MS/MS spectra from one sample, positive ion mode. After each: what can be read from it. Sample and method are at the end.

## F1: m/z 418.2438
> [55.0548,6] [C4H7+]
> [59.0609,5]
> [80.9481,10]
> [82.9453,2]
> [101.0600,9] [C5H9O2+]
> [111.0441,28] [C6H7O2+]
> [119.0858,11] [C9H11+]
> [120.0887,7]
> [129.0547,20] [C6H9O3+]
> [147.0656,7] [C6H11O4+]
> [183.1021,7] [C10H15O3+]
> [201.1123,64] [C10H17O4+]
> [255.1590,4] [C14H23O4+ loss of C6H13NO4]
> [273.1678,7]
> [401.2173,100] [C20H33O8+ loss of NH3]
> [402.2213,9]
Call: The ion is C20H36NO8+. (p = 1.00). Eluted at 3.9 min.

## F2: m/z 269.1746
> [57.0703,8] [C4H9+]
> [73.0652,5] [C4H9O+ loss of C11H16O3]
> [95.0855,7] [C7H11+ loss of C8H14O4]
> [109.1012,19] [C8H13+ loss of C7H12O4]
> [125.0963,4]
> [135.0807,11] [C9H11O+ loss of C6H14O3]
> [137.0962,8] [C9H13O+ loss of C6H12O3]
> [139.0754,11] [C8H11O2+ loss of C7H14O2]
> [149.1329,12] [C11H17+ loss of C4H8O4]
> [151.1481,11] [C11H19+ loss of C4H6O4]
> [167.1431,8] [C11H19O+ loss of C4H6O3]
> [175.1483,4]
> [191.1432,4] [C13H19O+ loss of C2H6O3]
> [193.1588,10] [C13H21O+ loss of C2H4O3]
> [195.1382,100] [C12H19O2+ loss of C3H6O2]
> [196.1413,7]
> [237.1488,5] [C14H21O3+ loss of CH4O]
> [269.1729,10] [precursor]
Call: C15H25O4+; most likely C15H24O4 as [M+H]+. No structure assigned. (p = 0.90). Eluted at 4.0 min.

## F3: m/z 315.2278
> [80.9482,15]
> [82.9452,8]
> [95.0855,3]
> [102.0915,9] [C5H12NO+]
> [109.1013,11] [C8H13+]
> [121.1013,3]
> [123.1171,4]
> [136.1123,38] [C9H14N+ loss of C7H17NO4]
> [137.0966,15] [C9H13O+ loss of C7H18N2O3]
> [149.0600,20] [C9H9O2+ loss of C7H22N2O2]
> [155.1065,30] [C9H15O2+ loss of C7H16N2O2]
> [164.1074,30] [C10H14NO+ loss of C6H17NO3]
> [182.1178,100] [C10H16NO2+ loss of C6H15NO2]
> [183.1212,4]
> [200.1282,61] [C10H18NO3+ loss of C6H13NO]
> [211.1693,8] [C13H23O2+ loss of C3H8N2O2]
> [238.1816,3]
> [256.1905,45] [C14H26NO3+ loss of C2H5NO]
Call: The ion is C16H31N2O4+. (p = 1.00). Eluted at 4.1 min.

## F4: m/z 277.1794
> [57.0704,63] [C4H9+]
> [58.0656,2]
> [84.9599,4]
> [89.0599,2]
> [147.0442,80] [C9H7O2+ loss of C8H18O]
> [148.0478,3]
> [165.0549,100] [C9H9O3+ loss of C8H16]
> [180.0151,2]
> [203.1064,23] [C13H15O2+ loss of C4H10O]
> [221.1174,47] [C13H17O3+ loss of C4H8]
> [230.8810,5]
> [235.1694,4]
> [248.8922,9]
> [259.1697,9] [C17H23O2+ loss of H2O]
> [277.1822,4] [precursor]
Call: The ion is C17H25O3+. Likely class: Cinnamic acids and derivatives. (p = 1.00). Eluted at 4.1 min.

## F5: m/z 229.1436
> [57.0704,25] [C4H9+ loss of C8H12O4]
> [99.0077,100] [C4H3O3+ loss of C8H18O]
> [100.0111,2]
> [117.0183,26] [C4H5O4+ loss of C8H16]
> [229.1435,2] [precursor]
Call: C12H21O4+; most likely C12H20O4 as [M+H]+. No structure assigned. Likely class: Fatty Acyls. (p = 0.99). Eluted at 4.2 min.
Ranked candidates for C12H20O4 [M+H]+: bis(2-methylpropyl) (E)-but-2-enedioate, CC(C)COC(=O)C=CC(=O)OCC(C)C: 0.30; Dibutyl maleate, CCCCOC(=O)C=CC(=O)OCCCC: 0.29; bis(2-methylpropyl) 2-methylidenepropanedioate, C=C(C(=O)OCC(C)C)C(=O)OCC(C)C: 0.05; something else: 0.36

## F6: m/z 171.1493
> [55.0548,8] [C4H7+ loss of C5H12N2O]
> [72.0447,58] [C3H6NO+ loss of C6H13N]
> [72.0814,4] [C4H10N+ loss of C5H9NO]
> [83.0857,17] [C6H11+ loss of C3H8N2O]
> [88.9526,38]
> [89.0710,72] [C3H9N2O+ loss of C6H10]
> [89.9399,3]
> [100.1122,55] [C6H14N+ loss of C3H5NO]
> [106.9637,10]
> [107.9511,3]
> [113.1078,4] [C6H13N2+ loss of C3H6O]
> [125.9618,9]
> [130.0613,34]
> [130.9669,12]
> [142.1469,22]
> [147.9458,11]
> [148.9772,27]
> [171.1494,100] [precursor]
Call: C9H19N2O+; most likely C9H18N2O as [M+H]+. No structure assigned. (p = 0.90). Eluted at 4.2 min.
Ranked candidates for C9H18N2O [M+H]+: 3-Cyclohexyl-1,1-dimethylurea, CN(C)C(=O)NC1CCCCC1: 0.33; 1-Cyclohexyl-3-ethylurea, CCNC(=O)NC1CCCCC1: 0.04; something else: 0.63

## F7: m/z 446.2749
> [69.0702,21] [C5H9+]
> [80.9479,4]
> [83.0488,2]
> [101.0599,11] [C5H9O2+]
> [111.0441,36] [C6H7O2+]
> [129.0546,26] [C6H9O3+]
> [147.0654,15] [C6H11O4+]
> [179.1067,7] [C11H15O2+]
> [197.1174,7] [C11H17O3+]
> [215.1281,76] [C11H19O4+]
> [216.1322,3]
> [233.1359,2]
> [283.1913,2]
> [301.2009,7] [C16H29O5+ loss of C6H11NO3]
> [429.2485,100] [C22H37O8+ loss of NH3]
> [430.2492,12]
Call: The ion is C22H40NO8+. (p = 1.00). Eluted at 4.4 min.

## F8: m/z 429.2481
> [69.0702,23] [C5H9+]
> [80.9482,25]
> [82.9453,5]
> [83.9828,4]
> [101.0599,6] [C5H9O2+]
> [111.0440,37] [C6H7O2+]
> [129.0546,26] [C6H9O3+]
> [133.0648,100] [C9H9O+]
> [147.0650,15] [C6H11O4+]
> [156.0011,4]
> [215.1281,60] [C11H19O4+]
> [250.1512,4]
> [251.1287,9] [C14H19O4+ loss of C8H18O4]
> [404.9143,4]
> [429.2489,47] [precursor]
Call: The ion is C22H37O8+. This ion alone may not settle the call. (p = 0.96). Eluted at 4.4 min.

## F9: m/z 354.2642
> [57.0704,25] [C4H9+]
> [71.0859,34] [C5H11+]
> [80.9481,23]
> [82.9452,10]
> [103.0752,8] [C5H11O2+]
> [136.1125,7] [C9H14N+]
> [137.0956,6] [C9H13O+]
> [164.1077,7] [C10H14NO+ loss of C10H22O3]
> [165.0910,18] [C10H13O2+ loss of C10H23NO2]
> [182.1178,100] [C10H16NO2+ loss of C10H20O2]
> [183.1011,20] [C10H15O3+ loss of C10H21NO]
> [200.1284,94] [C10H18NO3+ loss of C10H18O]
> [224.1283,30] [C12H18NO3+ loss of C8H18O]
> [242.1387,36] [C12H20NO4+ loss of C8H16]
> [294.2434,19] [C18H32NO2+ loss of C2H4O2]
> [308.8999,23]
> [312.2531,79] [C18H34NO3+ loss of C2H2O]
> [354.2645,36] [precursor]
Call: The ion is C20H36NO4+. (p = 1.00). Eluted at 4.4 min.

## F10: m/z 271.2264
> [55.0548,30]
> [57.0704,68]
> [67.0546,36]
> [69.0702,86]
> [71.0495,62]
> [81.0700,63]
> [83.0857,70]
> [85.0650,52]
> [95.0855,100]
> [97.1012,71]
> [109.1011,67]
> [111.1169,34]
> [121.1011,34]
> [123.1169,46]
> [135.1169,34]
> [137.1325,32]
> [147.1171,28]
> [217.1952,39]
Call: Not annotated. Eluted at 4.4 min.

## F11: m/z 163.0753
> [58.0656,3]
> [100.0244,24]
> [105.0336,100] [C7H5O+ loss of C3H6O]
> [106.0376,4]
> [113.9641,11]
> [118.0355,5]
> [121.0164,20]
> [121.0767,3]
> [122.0721,3]
> [123.0406,3]
> [123.0917,3]
> [131.9748,10]
> [136.0883,2]
> [136.9027,2]
> [139.0268,24]
> [139.9825,5]
> [163.0757,28] [precursor]
Call: The ion is C10H11O2+. (p = 0.94). Eluted at 4.4 min.
Ranked candidates: 3-hydroxypropyl benzoate, O=C(OCCCO)c1ccccc1 as [M+H-H2O]+: 0.05; Benzoylacetone, CC(=O)CC(=O)c1ccccc1 as [M+H]+: 0.05; Allyl benzoate, C=CCOC(=O)c1ccccc1 as [M+H]+: 0.04; something else: 0.86

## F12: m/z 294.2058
> [50.9570,2]
> [57.0704,36] [C4H9+]
> [77.0297,3]
> [80.9480,22]
> [81.0700,3]
> [82.9451,21]
> [119.9092,3]
> [123.1180,4]
> [149.0237,13] [C8H5O3+ loss of C9H23N]
> [161.0959,28] [C11H13O+ loss of C6H15NO2]
> [165.0548,7] [C9H9O3+ loss of C8H19N]
> [169.2140,3]
> [175.1120,13] [C12H15O+ loss of C5H13NO2]
> [179.1070,11] [C11H15O2+ loss of C6H13NO]
> [203.1068,32]
> [214.7787,3]
> [221.1177,100] [C13H17O3+ loss of C4H11N]
> [222.1219,5]
Call: The ion is C17H28NO3+. (p = 1.00). Eluted at 4.4 min.

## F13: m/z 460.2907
> [69.0701,6] [C5H9+]
> [80.9482,19]
> [83.0857,25] [C6H11+]
> [101.0596,8] [C5H9O2+]
> [111.0444,42] [C6H7O2+]
> [119.0857,5] [C9H11+]
> [129.0545,37] [C6H9O3+]
> [147.0654,22] [C6H11O4+]
> [211.0979,5] [C11H15O4+]
> [211.1337,19] [C12H19O3+]
> [215.1291,8] [C11H19O4+]
> [229.1445,14] [C12H21O4+]
> [291.0794,6]
> [347.1407,9]
> [403.2046,23]
> [404.2105,6]
> [443.2644,100] [C23H39O8+ loss of NH3]
> [444.2664,8]
Call: C23H42NO8+; most likely C23H38O8 as [M+NH4]+. No structure assigned. (p = 0.93). Eluted at 4.5 min.
Ranked candidates for C23H38O8 [M+NH4]+: CC1(C)COC(=O)CCCCC(=O)OCCCCCCOC(=O)CCCCC(=O)OC1: 0.26; CC1(C)CCOC(=O)CCCCC(=O)OCC(C)(C)COC(=O)CCCCC(=O)OC1 (in silico): 0.12; something else: 0.62

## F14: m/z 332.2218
> [58.0657,3] [C3H8N+]
> [80.9482,2]
> [91.0543,9] [C7H7+]
> [240.2687,4]
> [258.1482,3] [C16H20NO2+ loss of C4H10O]
> [276.1597,2]
> [286.2162,12] [C19H28NO+ loss of CH2O2]
> [314.2110,68] [C20H28NO2+ loss of H2O]
> [315.2143,8]
> [332.2219,100] [precursor]
Call: Tentative composition C20H30NO3+. (p = 0.83). Eluted at 4.5 min.

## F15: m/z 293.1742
> [57.0704,18] [C4H9+]
> [80.9480,7]
> [82.9450,3]
> [107.0854,3] [C8H11+ loss of C9H14O4]
> [111.0440,5] [C6H7O2+ loss of C11H18O2]
> [149.0963,3] [C10H13O+ loss of C7H12O3]
> [153.0547,6] [C8H9O3+ loss of C9H16O]
> [159.0809,3] [C11H11O+ loss of C6H14O3]
> [163.1119,3] [C11H15O+ loss of C6H10O3]
> [173.0965,4] [C12H13O+ loss of C5H12O3]
> [181.0495,23] [C9H9O4+ loss of C8H16]
> [191.1069,8] [C12H15O2+ loss of C5H10O2]
> [209.1174,28] [C12H17O3+ loss of C5H8O]
> [219.1018,7] [C13H15O3+ loss of C4H10O]
> [237.1123,68] [C13H17O4+ loss of C4H8]
> [238.1154,5]
> [251.1280,5] [C14H19O4+ loss of C3H6]
> [293.1743,100] [precursor]
Call: C17H25O4+; most likely C17H24O4 as [M+H]+. No structure assigned. (p = 0.80). Eluted at 4.5 min.

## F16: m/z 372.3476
> [55.0548,21] [C4H7+]
> [57.0703,29] [C4H9+]
> [67.0547,22] [C5H7+]
> [69.0702,65] [C5H9+]
> [71.0859,31] [C5H11+]
> [80.9482,27]
> [81.0702,56] [C6H9+]
> [83.0857,79] [C6H11+]
> [95.0856,60] [C7H11+]
> [97.1012,100] [C7H13+]
> [109.1013,35] [C8H13+]
> [111.1168,50] [C8H15+]
> [121.1011,18] [C9H13+]
> [123.1172,30] [C9H15+]
> [161.1331,20] [C12H17+]
> [319.2989,34] [C22H39O+ loss of 2 H2O + NH3]
> [354.3373,27] [C22H44NO2+ loss of H2O]
> [355.3229,19] [C22H43O3+ loss of NH3]
Call: The ion is C22H46NO3+. (p = 0.99). Eluted at 4.6 min.

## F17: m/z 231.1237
> [69.9000,3]
> [73.8949,3]
> [80.9482,19]
> [107.0604,5] [C6H7N2+ loss of C6H8N2O]
> [110.0681,3]
> [148.0871,20] [C8H10N3+ loss of C4H5NO]
> [149.0716,11] [C8H9N2O+ loss of C4H6N2]
> [189.1135,20] [C10H13N4+ loss of C2H2O]
> [190.0976,20] [C10H12N3O+ loss of C2H3N]
> [231.1242,100] [precursor]
Call: The ion is C12H15N4O+. (p = 1.00). Eluted at 4.6 min.

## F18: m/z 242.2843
> [57.0704,41] [C4H9+ loss of C12H27N]
> [58.0737,1]
> [71.0859,32] [C5H11+ loss of C11H25N]
> [85.1013,19] [C6H13+ loss of C10H23N]
> [99.1171,1]
> [242.2844,100] [precursor]
Call: The ion is C16H36N+. Likely class: Organonitrogen compounds. (p = 1.00). Eluted at 4.6 min.

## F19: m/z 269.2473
> [69.0702,79] [C5H9+]
> [80.9482,22]
> [81.0701,26] [C6H9+ loss of C11H24O2]
> [83.0858,35] [C6H11+ loss of C11H22O2]
> [95.0855,35] [C7H11+ loss of C10H22O2]
> [97.1013,21] [C7H13+ loss of C10H20O2]
> [107.0855,25] [C8H11+ loss of C9H22O2]
> [109.1013,100] [C8H13+ loss of C9H20O2]
> [111.1170,26] [C8H15+ loss of C9H18O2]
> [121.1013,27] [C9H13+ loss of C8H20O2]
> [123.1168,74] [C9H15+ loss of C8H18O2]
> [127.1118,24] [C8H15O+ loss of C9H18O]
> [135.1168,21] [C10H15+ loss of C7H18O2]
> [137.1326,42] [C10H17+ loss of C7H16O2]
> [149.1327,22]
> [163.1485,21]
> [191.1792,22] [C14H23+ loss of C3H10O2]
> [233.2268,16] [C17H29+ loss of 2 H2O]
Call: C17H33O2+; most likely C17H32O2 as [M+H]+. No structure assigned. (p = 0.86). Eluted at 4.6 min.
Ranked candidates for C17H32O2 [M+H]+: CC(O)CC1C(C)(O)CCC2C(C)(C)CCCC21C: 0.16; something else: 0.84

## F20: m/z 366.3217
> [57.0704,26] [C4H9+]
> [71.0859,20] [C5H11+]
> [80.9480,22]
> [82.9451,6]
> [85.1013,20] [C6H13+]
> [89.0598,100]
> [107.0704,7] [C4H11O3+]
> [125.1076,6]
> [133.0861,39]
> [151.0967,5] [C6H15O4+]
> [171.1128,13]
> [177.1126,10]
> [195.1229,53] [C8H19O5+ loss of C11H25N]
> [255.1699,4]
> [283.2375,4]
> [349.2956,27] [C19H41O5+ loss of NH3]
Call: C19H44NO5+; most likely C19H40O5 as [M+NH4]+. No structure assigned. Likely class: Organooxygen compounds. (p = 0.98). Eluted at 4.7 min.
Ranked candidates for C19H40O5 [M+NH4]+: 2-[2-[2-(2-undecoxyethoxy)ethoxy]ethoxy]ethanol, CCCCCCCCCCCOCCOCCOCCOCCO: 0.50; 2-[2-[2-[2-(9-methyldecoxy)ethoxy]ethoxy]ethoxy]ethanol, CC(C)CCCCCCCCOCCOCCOCCOCCO: 0.04; something else: 0.46

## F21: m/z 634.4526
> [57.0705,13] [C4H9+ from *CCCC]
> [71.0859,31] [C5H11+ from *CCCCC]
> [80.9480,5]
> [85.1015,16] [C6H13+ from *CCCCCC]
> [87.0441,19] [C4H7O2+]
> [89.0598,100] [C4H9O2+ from *CCOCCO]
> [121.0648,22] [C8H9O+]
> [131.0704,5] [C6H11O3+]
> [133.0861,66] [C6H13O3+ from *CCOCCOCCO]
> [147.0807,12] [C10H11O+]
> [149.0966,4] [C10H13O+]
> [165.0916,13] [C10H13O2+]
> [177.1121,18] [C8H17O4+ from *CCOCCOCCOCCO]
> [209.1170,3] [C12H17O3+]
> [247.2058,20] [C17H27O+ from *CCOc1ccc(CCCCCCCCC)cc1]
> [291.2309,29] [C19H31O2+ from *CCOCCOc1ccc(CCCCCCCCC)cc1]
> [447.3478,4]
> [617.4249,5] [C33H61O10+ loss of NH3]
Call: Level 2: Nonoxynol-9 | C33H60O10 | [M+NH4]+ | CCCCCCCCCc1ccc(OCCOCCOCCOCCOCCOCCOCCOCCOCCO)cc1. Class: Benzenoids > Phenol ethers. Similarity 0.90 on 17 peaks. Eluted at 4.7 min.

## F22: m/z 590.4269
> [57.0706,14] [C4H9+]
> [71.0859,32] [C5H11+]
> [80.9481,5]
> [82.9453,4]
> [85.1014,19] [C6H13+]
> [87.0443,13] [C4H7O2+]
> [89.0598,100]
> [121.0647,24] [C8H9O+]
> [133.0860,50]
> [147.0808,5] [C10H11O+]
> [165.0917,11] [C10H13O2+]
> [177.1126,14]
> [209.1167,3]
> [247.2063,23] [C17H27O+]
> [283.8560,3]
> [291.2319,32] [C19H31O2+]
> [456.7659,3]
> [573.4056,4]
Call: C31H60NO9+; most likely C31H56O9 as [M+NH4]+. No structure assigned. (p = 0.97). Eluted at 4.8 min.
Ranked candidates for C31H56O9 [M+NH4]+: CCCCCCCCCc1ccc(OCCOCCOCCOCCOCCOCCOCCOCCO)cc1: 0.42; CCCCCCC(C)(C)c1ccc(OCCOCCOCCOCCOCCOCCOCCOCCO)cc1: 0.07; CCC(C)CCC(CC)c1ccc(OCCOCCOCCOCCOCCOCCOCCOCCO)cc1: 0.03; something else: 0.48

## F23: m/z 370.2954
> [57.0704,24] [C4H9+]
> [71.0858,48] [C5H11+]
> [80.9480,17]
> [82.9455,9]
> [85.1014,26] [C6H13+]
> [89.0599,36]
> [93.0703,9] [C7H9+]
> [121.0650,73] [C8H9O+]
> [133.0860,22]
> [139.0758,7] [C8H11O2+]
> [147.0811,2]
> [165.0914,53] [C10H13O2+]
> [209.1186,5]
> [227.1281,100] [C12H19O4+ loss of C9H21N]
> [228.1323,8]
Call: C21H40NO4+; most likely C21H36O4 as [M+NH4]+. No structure assigned. Likely class: Phenol ethers. (p = 0.96). Eluted at 4.8 min.
Ranked candidates for C21H36O4 [M+NH4]+: CCCCCCC(C)(C)c1ccc(OCCOCCOCCO)cc1: 0.29; something else: 0.71

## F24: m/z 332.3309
> [58.0656,18] [C3H8N+]
> [80.9480,5]
> [91.0543,56] [C7H7+]
> [149.0604,1]
> [240.2686,28] [C16H34N+ loss of C7H8]
> [241.2715,2]
> [332.3311,100] [precursor]
Call: The ion is C23H42N+. Likely class: Benzene and substituted derivatives. (p = 1.00). Eluted at 4.8 min.

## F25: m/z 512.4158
> [80.9483,6]
> [89.0598,100] [C4H9O2+]
> [90.0629,2]
> [133.0860,72] [C6H13O3+]
> [177.1122,18] [C8H17O4+]
> [221.1392,2]
> [239.1494,3]
> [327.2012,38] [C14H31O8+ loss of C12H27N]
Call: C26H58NO8+; most likely C26H54O8 as [M+NH4]+. No structure assigned. Likely class: Organooxygen compounds. (p = 0.96). Eluted at 4.8 min.
Ranked candidates for C26H54O8 [M+NH4]+: Dodecylheptaglycol, CCCCCCCCCCCCOCCOCCOCCOCCOCCOCCOCCO: 0.30; CCCCCCCCCCC(C)OCCOCCOCCOCCOCCOCCOCCO (in silico): 0.05; something else: 0.65

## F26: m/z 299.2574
> [55.0547,35] [C4H7+]
> [57.0704,44] [C4H9+]
> [67.0548,25] [C5H7+]
> [69.0702,88] [C5H9+]
> [71.0858,71] [C5H11+]
> [81.0701,70] [C6H9+]
> [83.0856,84] [C6H11+]
> [85.0650,26] [C5H9O+]
> [95.0856,87] [C7H11+]
> [97.1013,100] [C7H13+]
> [99.0805,44] [C6H11O+]
> [109.1014,43] [C8H13+ loss of C10H22O3]
> [111.1169,43] [C8H15+ loss of C10H20O3]
> [123.1167,27] [C9H15+ loss of C9H20O3]
> [135.1173,25] [C10H15+ loss of C8H20O3]
> [245.2272,25] [C18H29+ loss of 3 H2O]
> [263.2367,31] [C18H31O+ loss of 2 H2O]
> [299.2602,45] [precursor]
Call: The ion is C18H35O3+. (p = 1.00). Eluted at 4.9 min.

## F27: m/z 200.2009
> [55.0548,24] [C4H7+ loss of C8H19NO]
> [57.0704,10] [C4H9+ loss of C8H17NO]
> [69.0702,26] [C5H9+ loss of C7H17NO]
> [70.0655,24] [C4H8N+ loss of C8H18O]
> [74.0967,9] [C4H12N+ loss of C8H14O]
> [76.9282,11]
> [80.9481,8]
> [81.0702,6] [C6H9+ loss of C6H17NO]
> [82.9451,11]
> [83.0857,23] [C6H11+ loss of C6H15NO]
> [84.0810,30] [C5H10N+ loss of C7H16O]
> [97.1013,15] [C7H13+ loss of C5H13NO]
> [128.9508,15]
> [135.9656,7]
> [146.9617,7]
> [153.9758,7]
> [158.9615,7]
> [200.2011,100] [precursor]
Call: C12H26NO+; most likely C12H25NO as [M+H]+. No structure assigned. (p = 0.96). Eluted at 4.9 min.

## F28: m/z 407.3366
> [57.0704,35] [C4H9+]
> [71.0859,29] [C5H11+]
> [79.0743,3]
> [80.9482,31]
> [82.9453,3]
> [85.1013,18] [C6H13+]
> [89.0599,100]
> [107.0707,4]
> [133.0861,44]
> [173.9484,4]
> [177.1129,5]
> [195.1243,4]
> [239.1478,7]
> [279.9572,3]
> [363.3124,4]
Call: C22H46O6, [M+H]+: Laureth-5 or an isomer (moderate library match). CCCCCCCCCCCCOCCOCCOCCOCCOCCO Chain isomers are possible. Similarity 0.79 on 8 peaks. Eluted at 4.9 min.

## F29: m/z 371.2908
> [57.0704,9] [C4H9+]
> [71.0859,12] [C5H11+]
> [80.9481,6]
> [95.0853,6] [C7H11+]
> [109.1012,9] [C8H13+]
> [119.0856,5] [C9H11+]
> [121.1014,6] [C9H13+]
> [136.1123,50] [C9H14N+]
> [137.0963,18] [C9H13O+]
> [137.1164,3]
> [155.1069,43] [C9H15O2+]
> [164.1073,29] [C10H14NO+]
> [182.1178,92] [C10H16NO2+ loss of C10H23NO2]
> [183.1208,7]
> [200.1284,100] [C10H18NO3+ loss of C10H21NO]
> [201.1325,7]
> [242.1391,9] [C12H20NO4+ loss of C8H19N]
> [312.2528,9] [C18H34NO3+ loss of C2H5NO]
Call: C20H39N2O4+; most likely C20H35NO4 as [M+NH4]+. No structure assigned. Likely class: Fatty Acyls. (p = 0.99). Eluted at 5.0 min.

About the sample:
Source given for the study: environmental samples
Acquired on: Q Exactive
Preparation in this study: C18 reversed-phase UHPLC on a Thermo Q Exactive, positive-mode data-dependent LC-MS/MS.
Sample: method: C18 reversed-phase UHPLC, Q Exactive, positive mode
Dataset: EMP 500 Metabolomics
